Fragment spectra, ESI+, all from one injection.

{"spectrum_id": "S1", "parent_mz": 293.2112, "precursor_charge": "1+", "ms2": [[93.0703, 26, "C7H9+"], [95.0492, 93, "C6H7O+"], [95.0862, 21, "C7H11+"], [105.0710, 29], [107.0492, 24, "C7H7O+"], [107.0860, 27, "C8H11+"], [121.1023, 22], [131.0842, 22], [145.1020, 24, "C11H13+"], [147.1157, 22], [149.0959, 100, "C10H13O+"], [163.1119, 66, "C11H15O+"], [223.1328, 21, "C13H19O3+ (C5H10 lost)"], [275.2000, 47, "C18H27O2+ (H2O lost)"]]}
Annotation: Ion formula C18H29O3+; adduct and structure open. Retention time: 6.0 min.

{"spectrum_id": "S2", "parent_mz": 311.2219, "precursor_charge": "1+", "ms2": [[93.0702, 36, "C7H9+"], [95.0492, 88, "C6H7O+"], [105.0695, 30, "C8H9+"], [107.0860, 45, "C8H11+"], [111.0438, 74, "C6H7O2+"], [121.1020, 26, "C9H13+"], [131.0862, 34, "C10H11+"], [135.1162, 34, "C10H15+"], [145.1010, 43, "C11H13+"], [149.0961, 87, "C10H13O+"], [163.1117, 100, "C11H15O+"], [181.1217, 30, "C11H17O2+"], [223.1333, 48, "C13H19O3+ (C5H12O lost)"], [275.1991, 52]]}
Annotation: Ion formula C18H31O4+; adduct and structure open. Retention time: 6.0 min.

{"spectrum_id": "S3", "parent_mz": 329.2320, "precursor_charge": "1+", "ms2": [[91.0543, 30, "C7H7+"], [93.0699, 34, "C7H9+"], [95.0860, 45, "C7H11+"], [105.0707, 47, "C8H9+"], [107.0855, 43, "C8H11+"], [109.1010, 32, "C8H13+"], [119.0855, 54, "C9H11+"], [121.1018, 33, "C9H13+"], [131.0851, 35, "C10H11+"], [133.1007, 72, "C10H13+"], [147.1167, 32, "C11H15+"], [149.0964, 29, "C10H13O+"], [159.1166, 37, "C12H15+"], [275.1993, 100, "C18H27O2+ (3 H2O lost)"]]}
Annotation: Best ion formula, uncertain: C18H33O5+. Retention time: 5.0 min.

{"spectrum_id": "S4", "parent_mz": 516.2780, "precursor_charge": "1+", "ms2": [[84.0452, 39, "C4H6NO+"], [101.0707, 34, "C4H9N2O+"], [128.0820, 36, "C5H10N3O+"], [129.0658, 59, "C5H9N2O2+"], [146.0923, 27, "C5H12N3O2+"], [197.1289, 29, "C10H17N2O2+"], [211.1189, 41, "C9H15N4O2+"], [212.1020, 29], [239.1146, 69, "C10H15N4O3+"], [240.0986, 100], [242.1502, 51, "C11H20N3O3+"], [243.1337, 59, "C11H19N2O4+"], [257.1246, 36, "C10H17N4O4+"], [498.2679, 38, "C21H36N7O7+ (H2O lost)"]]}
Annotation: C21H38N7O8+; most likely C21H37N7O8 as [M+H]+. No structure assigned. Class: Polypeptides. Retention time: 3.1 min.
Chance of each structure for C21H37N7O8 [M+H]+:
- 0.07 CC(C)CC(NC(=O)C(CCC(N)=O)NC(=O)C(CCC(N)=O)NC(=O)C(N)CCC(N)=O)C(=O)O (in silico)
- 0.05 CCC(C)C(NC(=O)C(CCC(N)=O)NC(=O)C(CCC(N)=O)NC(=O)C(N)CCC(N)=O)C(=O)O (in silico)
- 0.88 none of these

{"spectrum_id": "S5", "parent_mz": 337.2362, "precursor_charge": "1+", "ms2": [[81.0704, 26, "C6H9+"], [91.0546, 34, "C7H7+"], [93.0709, 27], [105.0702, 32, "C8H9+"], [107.0860, 56, "C8H11+"], [109.1010, 100, "C8H13+"], [129.0700, 37, "C10H9+"], [131.0850, 43, "C10H11+"], [133.1008, 64, "C10H13+"], [135.0791, 27], [165.1269, 67, "C11H17O+"], [169.1215, 29, "C10H17O2+"], [171.1163, 38, "C13H15+"], [173.0947, 33]]}
Annotation: Ion formula C20H33O4+; adduct and structure open. Retention time: 6.4 min.

{"spectrum_id": "S6", "parent_mz": 324.0210, "precursor_charge": "1+", "ms2": [[132.0449, 5, "C8H6NO+"], [133.0260, 4], [150.0542, 5, "C8H8NO2+"], [151.0627, 65, "C8H9NO2+•"], [162.0278, 5], [167.0162, 4, "C8H7O2S+"], [181.0316, 100, "C9H9O2S+"], [183.0293, 4], [185.0270, 11, "C8H9O3S+"], [198.0581, 91, "C9H12NO2S+"], [209.0278, 6], [212.0165, 7], [227.0353, 19]]}
Annotation: C10H14NO7S2+; most likely C10H13NO7S2 as [M+H]+. No structure assigned. Retention time: 2.5 min.

{"spectrum_id": "S7", "parent_mz": 182.0810, "precursor_charge": "1+", "ms2": [[91.0546, 100, "C7H7+ (C2H5NO3 lost)"], [92.0582, 6], [94.9977, 6], [95.0495, 41, "C6H7O+ (C3H5NO2 lost)"], [107.0495, 18, "C7H7O+ (C2H5NO2 lost)"], [113.0083, 18], [118.0646, 7, "C8H8N+ (CH2O2 + H2O lost)"], [119.0490, 51, "C8H7O+ (CH5NO2 lost)"], [123.0039, 6], [123.0437, 42, "C7H7O2+ (C2H5NO lost)"], [131.0188, 32], [136.0751, 47, "C8H10NO+ (CH2O2 lost)"], [149.0293, 31], [150.0294, 6]]}
Annotation: [M+H]+ of C9H11NO3. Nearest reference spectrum Tyrosine, NC(Cc1ccc(O)cc1)C(=O)O; the fit is partial, so an isomer is as likely. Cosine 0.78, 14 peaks. Retention time: 0.9 min.

{"spectrum_id": "S8", "parent_mz": 279.1067, "precursor_charge": "1+", "ms2": [[81.0336, 18, "C5H5O+"], [95.0485, 22, "C6H7O+"], [111.0483, 5], [113.0580, 8], [123.0443, 100, "C7H7O2+"], [141.0538, 44, "C7H9O3+"], [151.0386, 21, "C8H7O3+"], [169.0494, 20, "C8H9O4+"], [197.0813, 24, "C10H13O4+ (CH6O4 lost)"], [215.0902, 8], [243.0868, 8, "C11H15O6+ (2 H2O lost)"]]}
Annotation: C11H19O8+; most likely C11H18O8 as [M+H]+. No structure assigned. Retention time: 2.2 min.

{"spectrum_id": "S9", "parent_mz": 309.2060, "precursor_charge": "1+", "ms2": [[93.0697, 53, "C7H9+"], [95.0492, 70, "C6H7O+"], [107.0851, 55, "C8H11+"], [111.0442, 100, "C6H7O2+"], [119.0851, 33, "C9H11+"], [121.1021, 41, "C9H13+"], [131.0843, 30], [133.1013, 33, "C10H13+"], [145.1006, 55, "C11H13+"], [149.0960, 86, "C10H13O+"], [153.1273, 31], [163.1124, 89, "C11H15O+"], [223.1331, 52, "C13H19O3+ (C5H10O lost)"], [275.2022, 59]]}
Annotation: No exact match. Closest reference: FA 18:3;O2 ([M+H-H2O]+ 293.2111), shifted by +15.9949 (+O). 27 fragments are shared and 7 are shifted. Ion formula C18H29O4+. Treat the relationship as a lead only. Retention time: 6.0 min.

{"spectrum_id": "S10", "parent_mz": 660.3162, "precursor_charge": "1+", "ms2": [[111.0811, 17, "C7H11O+"], [149.0954, 11, "C10H13O+"], [162.0220, 21, "C5H8NO3S+"], [163.1118, 17, "C11H15O+"], [171.1167, 12, "C13H15+"], [177.0330, 11], [179.0483, 38], [189.1272, 8, "C13H17O+"], [233.0592, 13], [299.2013, 14, "C20H27O2+"], [308.0912, 37], [317.2113, 100, "C20H29O3+"], [318.2147, 24], [513.2633, 8, "C25H41N2O7S+"]]}
Annotation: C30H50N3O11S+; most likely C30H49N3O11S as [M+H]+. No structure assigned. Retention time: 4.9 min.

{"spectrum_id": "S11", "parent_mz": 485.2358, "precursor_charge": "1+", "ms2": [[84.0447, 25, "C4H6NO+"], [101.0710, 35, "C4H9N2O+"], [129.0659, 72, "C5H9N2O2+"], [183.1127, 49, "C9H15N2O2+"], [195.0771, 22, "C9H11N2O3+"], [212.1029, 32, "C9H14N3O3+"], [223.0706, 17, "C10H11N2O4+"], [228.1336, 58, "C10H18N3O3+"], [229.1184, 71, "C10H17N2O4+"], [240.0981, 100, "C10H14N3O4+"], [246.1446, 19, "C10H20N3O4+"], [351.1314, 21], [368.1585, 20], [405.1763, 18, "C19H25N4O6+ (CH8N2O2 lost)"]]}
Annotation: C20H33N6O8+; most likely C20H32N6O8 as [M+H]+. No structure assigned. Retention time: 3.2 min.
Chance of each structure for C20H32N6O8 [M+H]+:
- 0.21 CC(C)C(NC(=O)C(CCC(N)=O)NC(=O)C(CCC(N)=O)NC(=O)C1CCC(=O)N1)C(=O)O (in silico)
- 0.79 none of these

{"spectrum_id": "S12", "parent_mz": 244.1908, "precursor_charge": "1+", "ms2": [[79.0543, 14, "C6H7+"], [81.0705, 25, "C6H9+"], [83.0857, 23, "C6H11+"], [93.0705, 18, "C7H9+"], [95.0858, 31, "C7H11+"], [97.0649, 16, "C6H9O+"], [97.1015, 14, "C7H13+"], [107.0859, 28, "C8H11+"], [121.1014, 22, "C9H13+"], [163.1489, 41, "C12H19+ (CH7NO3 lost)"], [180.1741, 100, "C12H22N+ (CH2O2 + H2O lost)"], [181.1587, 19, "C12H21O+ (CH5NO2 lost)"], [198.1850, 18, "C12H24NO+ (CH2O2 lost)"], [226.1799, 14, "C13H24NO2+ (H2O lost)"]]}
Annotation: C13H26NO3+; most likely C13H25NO3 as [M+H]+. No structure assigned. Retention time: 5.2 min.
Chance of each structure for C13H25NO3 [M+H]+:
- 0.14 13-amino-13-oxotridecanoic acid, NC(=O)CCCCCCCCCCCC(=O)O (in silico)
- 0.86 none of these

{"spectrum_id": "S13", "parent_mz": 312.2537, "precursor_charge": "1+", "ms2": [[107.0846, 3], [124.1119, 6, "C8H14N+"], [138.1278, 10, "C9H16N+"], [142.1231, 21, "C8H16NO+"], [150.1269, 6, "C10H16N+"], [151.1134, 4], [168.1379, 60, "C10H18NO+"], [169.1417, 7], [186.1483, 100, "C10H20NO2+"], [187.1484, 7], [276.2318, 54, "C18H30NO+ (2 H2O lost)"], [277.2334, 7], [294.2421, 17, "C18H32NO2+ (H2O lost)"], [295.2456, 6]]}
Annotation: C18H34NO3+; most likely C18H33NO3 as [M+H]+. No structure assigned. Retention time: 4.3 min.

{"spectrum_id": "S14", "parent_mz": 505.2545, "precursor_charge": "1+", "ms2": [[97.1024, 3], [176.9918, 52, "C3H7NaO5P+"], [195.0023, 100, "C3H9NaO6P+"], [196.0091, 6], [269.0406, 10, "C6H15NaO8P+"], [311.2590, 56, "C19H35O3+"], [312.2603, 10], [351.2552, 4], [413.2072, 20], [414.2098, 4], [431.2169, 13, "C19H37NaO7P+ (C3H6O2 lost)"], [487.2383, 9], [505.2540, 76, "C22H43NaO9P+ precursor"]]}
Annotation: Lipid LPG 16:1 (C22H43O9P, [M+Na]+); chains and positions are not fixed. Retention time: 7.3 min.

{"spectrum_id": "S15", "parent_mz": 307.1904, "precursor_charge": "1+", "ms2": [[81.0712, 7], [83.0857, 8, "C6H11+"], [85.1009, 3], [109.0652, 23, "C7H9O+"], [109.1014, 100, "C8H13+"], [110.1042, 6], [119.0845, 4, "C9H11+"], [127.1118, 5, "C8H15O+"], [137.0588, 14, "C8H9O2+"], [137.0969, 6, "C9H13O+"], [151.0760, 4, "C9H11O2+"], [159.1172, 3]]}
Annotation: Ion formula C18H27O4+; adduct and structure open. Retention time: 5.1 min.

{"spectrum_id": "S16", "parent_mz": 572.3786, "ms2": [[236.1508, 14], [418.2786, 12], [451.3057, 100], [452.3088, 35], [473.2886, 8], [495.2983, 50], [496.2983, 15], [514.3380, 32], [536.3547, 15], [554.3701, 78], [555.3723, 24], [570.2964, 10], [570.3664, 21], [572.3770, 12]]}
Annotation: Unknown. Retention time: 5.3 min.

{"spectrum_id": "S17", "parent_mz": 357.1772, "precursor_charge": "1+", "ms2": [[84.0448, 83, "C4H6NO+"], [85.0490, 9], [101.0716, 8, "C4H9N2O+"], [118.0861, 39, "C5H12NO2+"], [129.0656, 100, "C5H9N2O2+"], [130.0689, 11], [136.0623, 13, "C7H8N2O+•"], [167.0819, 28, "C8H11N2O2+"], [183.1131, 88, "C9H15N2O2+"], [184.1153, 9], [195.0772, 30, "C9H11N2O3+"], [212.1026, 27, "C9H14N3O3+"], [229.1184, 35, "C10H17N2O4+"], [240.0969, 24, "C10H14N3O4+"]]}
Annotation: Ion formula C15H25N4O6+; adduct and structure open. Retention time: 3.2 min.
Chance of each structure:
- 0.05 CC(C)C(NC(=O)C(CCC(N)=O)NC(=O)C1CCC(=O)N1)C(=O)O as [M+H]+ (in silico)
- 0.04 Gln-Glu-Val, CC(C)C(NC(=O)C(CCC(=O)O)NC(=O)C(N)CCC(N)=O)C(=O)O as [M+H-H2O]+
- 0.04 Glu-Gln-Val, CC(C)C(NC(=O)C(CCC(N)=O)NC(=O)C(N)CCC(=O)O)C(=O)O as [M+H-H2O]+
- 0.87 none of these

{"spectrum_id": "S18", "parent_mz": 205.0971, "precursor_charge": "1+", "ms2": [[115.0543, 20, "C9H7+ (C2H6N2O2 lost)"], [117.0589, 11], [118.0652, 100, "C8H8N+ (*c1c[nH]c2ccccc12)"], [119.0685, 8], [130.0649, 16, "C9H8N+ indolylmethyl (quinolinium)"], [132.0807, 29, "C9H10N+ (*Cc1c[nH]c2ccccc12)"], [142.0650, 21, "C10H8N+ (CH5NO2 lost)"], [143.0726, 40, "C10H9N+•"], [144.0804, 38, "C10H10N+ (CH3NO2 lost)"], [146.0598, 88, "C9H8NO+ (C2H5NO lost)"], [147.0630, 7], [159.0914, 15, "C10H11N2+ tryptophan immonium"], [170.0602, 17, "C11H8NO+ (H2O + NH3 lost)"], [188.0702, 12, "C11H10NO2+ (NH3 lost)"]]}
Annotation: [M+H]+, C11H12N2O2, NC(Cc1c[nH]c2ccccc12)C(=O)O, Tryptophan [level 2]. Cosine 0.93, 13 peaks. Retention time: 3.0 min.

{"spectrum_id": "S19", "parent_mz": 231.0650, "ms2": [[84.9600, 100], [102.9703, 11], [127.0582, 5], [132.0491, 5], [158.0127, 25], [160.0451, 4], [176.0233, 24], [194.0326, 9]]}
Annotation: No confident match or formula. Retention time: 1.1 min.

{"spectrum_id": "S20", "parent_mz": 485.2871, "precursor_charge": "1+", "ms2": [[83.0858, 5], [98.9835, 5], [155.0100, 8, "C3H8O5P+"], [173.0202, 8, "C3H10O6P+"], [311.2599, 7], [313.2734, 100, "C19H37O3+"], [314.2779, 29], [315.2845, 6]]}
Annotation: C22H45O9P, seen as [M+H]+: LPG 16:0. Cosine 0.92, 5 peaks. Retention time: 7.5 min.

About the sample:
Organism: Sargassum
MS platform: maXis
Preparation in this study: 50% methanol/water extracts of dried seaweed; LC-MS/MS on a Bruker maXis qTOF.
Sample metadata: material: seaweed thallus; extract: 50% methanol/water
Title: Macroalgae samples from Kona, HI
